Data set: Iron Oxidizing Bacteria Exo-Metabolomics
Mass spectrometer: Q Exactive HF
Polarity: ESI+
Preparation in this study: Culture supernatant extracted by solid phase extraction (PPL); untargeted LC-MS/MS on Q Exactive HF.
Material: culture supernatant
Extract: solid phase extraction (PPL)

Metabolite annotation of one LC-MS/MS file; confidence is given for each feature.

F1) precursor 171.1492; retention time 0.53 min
89.0714 <100>[C3H9N2O+ loss of C6H10] 72.0450 <84>[C3H6NO+ loss of C6H13N] 171.1492 <71>[precursor] 83.0860 <24>[C6H11+ loss of C3H8N2O] 57.0705 <23>[C4H9+] 73.0290 <18> 55.0549 <9>[C4H7+] 101.0602 <5> 69.0703 <4>[C5H9+]
ID: C9H19N2O+; most likely C9H18N2O as [M+H]+. No structure assigned. Confidence 0.96.
Structure candidates for C9H18N2O [M+H]+, most likely first: 3-Cyclohexyl-1,1-dimethylurea, CN(C)C(=O)NC1CCCCC1 43% | none of these 57%

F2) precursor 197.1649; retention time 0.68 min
112.0759 <100>[C6H10NO+ loss of C5H11N] 182.0837 <25> 69.0704 <16>[C5H9+] 197.1655 <16>[precursor] 166.0658 <5> 57.0707 <5>[C4H9+] 113.0712 <5>[C5H9N2O+ loss of C6H12]
ID: Ion formula C11H21N2O+; adduct and structure open. Confidence 0.99.
Structure candidates for C11H20N2O [M+H]+, most likely first: di(piperidin-1-yl)methanone, O=C(N1CCCCC1)N1CCCCC1 21% | none of these 79%

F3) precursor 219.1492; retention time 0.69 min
134.0601 <100>[C8H8NO+ loss of C5H11N] 112.0760 <76>[C6H10NO+] 69.0705 <19>[C5H9+] 219.1490 <14>[precursor] 106.0655 <14>[C7H8N+]
ID: C13H19N2O+; most likely C13H18N2O as [M+H]+. No structure assigned. Confidence 0.96.
Structure candidates for C13H18N2O [M+H]+, most likely first: N-methyl-N-phenylpiperidine-1-carboxamide, CN(C(=O)N1CCCCC1)c1ccccc1 17% | none of these 83%

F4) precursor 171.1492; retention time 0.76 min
89.0714 <100>[C3H9N2O+ loss of C6H10] 72.0450 <80>[C3H6NO+ loss of C6H13N] 171.1494 <65>[precursor] 57.0705 <29>[C4H9+] 83.0860 <26>[C6H11+ loss of C3H8N2O] 73.0290 <22> 55.0549 <9>[C4H7+] 101.0598 <7> 130.9821 <6> 69.0704 <4>[C5H9+]
ID: C9H19N2O+; most likely C9H18N2O as [M+H]+. No structure assigned. Confidence 0.95.
Structure candidates for C9H18N2O [M+H]+, most likely first: 3-Cyclohexyl-1,1-dimethylurea, CN(C)C(=O)NC1CCCCC1 43% | none of these 57%

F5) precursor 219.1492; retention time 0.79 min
134.0601 <100>[C8H8NO+ loss of C5H11N] 112.0759 <76>[C6H10NO+] 69.0705 <18>[C5H9+] 219.1489 <14>[precursor] 106.0654 <14>[C7H8N+]
ID: C13H19N2O+; most likely C13H18N2O as [M+H]+. No structure assigned. Confidence 0.96.
Structure candidates for C13H18N2O [M+H]+, most likely first: N-methyl-N-phenylpiperidine-1-carboxamide, CN(C(=O)N1CCCCC1)c1ccccc1 17% | none of these 83%

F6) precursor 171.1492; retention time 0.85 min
89.0714 <100>[C3H9N2O+ loss of C6H10] 72.0450 <86>[C3H6NO+ loss of C6H13N] 171.1494 <75>[precursor] 83.0861 <25>[C6H11+ loss of C3H8N2O] 73.0291 <24> 57.0705 <23>[C4H9+] 55.0549 <9>[C4H7+] 114.9712 <6> 101.0599 <5> 130.9819 <5> 143.0022 <4> 126.9550 <4>
ID: C9H19N2O+; most likely C9H18N2O as [M+H]+. No structure assigned. Confidence 0.94.
Structure candidates for C9H18N2O [M+H]+, most likely first: 3-Cyclohexyl-1,1-dimethylurea, CN(C)C(=O)NC1CCCCC1 42% | none of these 58%

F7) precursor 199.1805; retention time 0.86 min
74.0970 <100>[C4H12N+] 100.0761 <32>[C5H10NO+ loss of C6H13N] 199.1803 <30>[precursor] 98.0968 <16>[C6H12N+] 83.0859 <8>[C6H11+] 72.0451 <7>[C3H6NO+] 69.0703 <7>[C5H9+] 143.0019 <5> 144.9974 <5> 184.0990 <5> 130.9819 <5> 86.0967 <4>[C5H12N+]
ID: C11H23N2O+; most likely C11H22N2O as [M+H]+. No structure assigned. Class: Organic carbonic acids and derivatives. Confidence 0.92.
Structure candidates for C11H22N2O [M+H]+, most likely first: 3-cyclohexyl-1,1-diethylurea, CCN(CC)C(=O)NC1CCCCC1 20% | none of these 80%

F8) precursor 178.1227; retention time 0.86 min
178.1225 <100>[precursor] 119.0494 <76>[C8H7O+ loss of C3H9N] 58.0658 <31>[C3H8N+] 91.0547 <21>[C7H7+ loss of C4H9NO] 88.0219 <6> 172.9417 <5> 94.0656 <5>[C6H8N+ loss of C5H8O] 56.9654 <5> 59.0736 <3>
ID: Ion formula C11H16NO+; adduct and structure open. Confidence 1.00.
Structure candidates for C11H16NO [M]+, most likely first: (3-formylphenyl)methyl-trimethylazanium, C[N+](C)(C)Cc1cccc(C=O)c1 34% | (2-formylphenyl)methyl-trimethylazanium, C[N+](C)(C)Cc1ccccc1C=O 27% | trimethyl(phenacyl)azanium, C[N+](C)(C)CC(=O)c1ccccc1 16% | (4-formylphenyl)methyl-trimethylazanium, C[N+](C)(C)Cc1ccc(C=O)cc1 4% | none of these 19%

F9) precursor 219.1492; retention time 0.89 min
134.0601 <100>[C8H8NO+ loss of C5H11N] 112.0760 <77>[C6H10NO+] 69.0705 <19>[C5H9+] 106.0655 <15>[C7H8N+] 219.1498 <15>[precursor]
ID: C13H19N2O+; most likely C13H18N2O as [M+H]+. No structure assigned. Confidence 0.96.
Structure candidates for C13H18N2O [M+H]+, most likely first: N-methyl-N-phenylpiperidine-1-carboxamide, CN(C(=O)N1CCCCC1)c1ccccc1 17% | none of these 83%

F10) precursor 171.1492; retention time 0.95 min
89.0714 <100>[C3H9N2O+ loss of C6H10] 171.1494 <99>[precursor] 72.0450 <87>[C3H6NO+ loss of C6H13N] 83.0861 <26>[C6H11+ loss of C3H8N2O] 55.0550 <9>[C4H7+]
ID: C9H19N2O+; most likely C9H18N2O as [M+H]+. No structure assigned. Confidence 0.90.
Structure candidates for C9H18N2O [M+H]+, most likely first: 3-Cyclohexyl-1,1-dimethylurea, CN(C)C(=O)NC1CCCCC1 15% | none of these 85%

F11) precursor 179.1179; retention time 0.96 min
134.0601 <100>[C8H8NO+ loss of C2H7N] 72.0450 <93>[C3H6NO+] 179.1180 <80>[precursor] 106.0654 <23>[C7H8N+ loss of C3H7NO] 162.0917 <13>[C10H12NO+ loss of NH3] 177.1022 <13> 59.0497 <8>[C3H7O+] 164.0405 <7> 55.9351 <5> 111.0556 <4>[C5H7N2O+ loss of C5H8] 119.0862 <4>[C9H11+ loss of CH4N2O] 123.0446 <4>
ID: Ion formula C10H15N2O+; adduct and structure open. Confidence 0.99.

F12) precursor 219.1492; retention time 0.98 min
134.0601 <100>[C8H8NO+ loss of C5H11N] 112.0759 <77>[C6H10NO+] 69.0705 <20>[C5H9+] 106.0655 <15>[C7H8N+] 219.1496 <15>[precursor]
ID: C13H19N2O+; most likely C13H18N2O as [M+H]+. No structure assigned. Confidence 0.96.
Structure candidates for C13H18N2O [M+H]+, most likely first: N-methyl-N-phenylpiperidine-1-carboxamide, CN(C(=O)N1CCCCC1)c1ccccc1 17% | none of these 83%

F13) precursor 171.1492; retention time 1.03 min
89.0714 <100>[C3H9N2O+ loss of C6H10] 72.0450 <85>[C3H6NO+ loss of C6H13N] 171.1491 <80>[precursor] 83.0860 <24>[C6H11+ loss of C3H8N2O] 57.0706 <21>[C4H9+] 73.0290 <15> 55.0549 <11>[C4H7+] 101.0599 <5>
ID: C9H19N2O+; most likely C9H18N2O as [M+H]+. No structure assigned. Confidence 0.96.
Structure candidates for C9H18N2O [M+H]+, most likely first: 3-Cyclohexyl-1,1-dimethylurea, CN(C)C(=O)NC1CCCCC1 43% | none of these 57%

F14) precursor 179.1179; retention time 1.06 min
134.0601 <100>[C8H8NO+ loss of C2H7N] 72.0450 <85>[C3H6NO+] 179.1200 <25>[precursor] 106.0654 <24>[C7H8N+ loss of C3H7NO] 59.0499 <18>[C3H7O+] 119.0858 <12>[C9H11+ loss of CH4N2O] 164.0404 <8> 123.0442 <8> 161.0961 <8> 122.0966 <7>[C8H12N+ loss of C2H3NO] 162.0914 <7>[C10H12NO+ loss of NH3] 155.9759 <5> 91.0546 <5>[C7H7+ loss of C3H8N2O] 57.0705 <4>[C4H9+]
ID: Ion formula C10H15N2O+; adduct and structure open. Class: Benzene and substituted derivatives. Confidence 0.99.

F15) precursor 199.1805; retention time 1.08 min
74.0970 <100>[C4H12N+] 100.0761 <29>[C5H10NO+ loss of C6H13N] 199.1805 <22>[precursor] 184.0996 <12> 83.0861 <9>[C6H11+] 72.0450 <6>[C3H6NO+] 106.0655 <5>[C7H8N+ loss of C4H15NO] 70.0658 <4>[C4H8N+] 86.0968 <4>[C5H12N+] 55.0550 <4>[C4H7+]
ID: Ion formula C11H23N2O+; adduct and structure open. Class: Organic carbonic acids and derivatives. Possibly formed in the source. Confidence 1.00.

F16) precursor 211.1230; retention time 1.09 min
211.1230 <100>[precursor] 184.1121 <20>[C13H14N+ loss of HCN] 169.0886 <14>[C12H11N+•] 196.0995 <14>[C13H12N2+•] 183.1043 <9>[C13H13N+•] 106.0654 <7>[C7H8N+] 86.0969 <5> 70.0657 <4>[C4H8N+] 182.0964 <4>[C13H12N+ loss of CH3N] 98.0606 <2> 180.0807 <2>[C13H10N+ loss of CH5N] 183.1487 <1> 195.0897 <1> 167.0728 <1> 181.0891 <1> 194.0966 <1>[C14H12N+ loss of NH3]
ID: C14H15N2+; most likely C14H14N2 as [M+H]+. No structure assigned. Confidence 0.91.
Structure candidates for C14H14N2 [M+H]+, most likely first: CN(c1ccccc1)c1ccc(C=N)cc1 (in silico) 10% | none of these 90%

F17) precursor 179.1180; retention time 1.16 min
134.0601 <100>[C8H8NO+ loss of C2H7N] 72.0450 <85>[C3H6NO+] 179.1192 <29>[precursor] 106.0655 <17>[C7H8N+ loss of C3H7NO] 119.0857 <17>[C9H11+ loss of CH4N2O] 59.0498 <17>[C3H7O+] 164.0407 <9> 161.0965 <8> 155.9768 <7> 57.0705 <6>[C4H9+] 91.0548 <5>[C7H7+ loss of C3H8N2O] 123.0444 <5> 133.1015 <5> 121.0651 <4>[C8H9O+ loss of C2H6N2] 151.0613 <4>
ID: Ion formula C10H15N2O+; adduct and structure open. Confidence 0.99.

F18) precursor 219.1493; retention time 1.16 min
134.0601 <100>[C8H8NO+ loss of C5H11N] 112.0760 <76>[C6H10NO+] 69.0705 <19>[C5H9+] 106.0655 <15>[C7H8N+] 219.1490 <15>[precursor]
ID: C13H19N2O+; most likely C13H18N2O as [M+H]+. No structure assigned. Confidence 0.96.
Structure candidates for C13H18N2O [M+H]+, most likely first: N-methyl-N-phenylpiperidine-1-carboxamide, CN(C(=O)N1CCCCC1)c1ccccc1 17% | none of these 83%
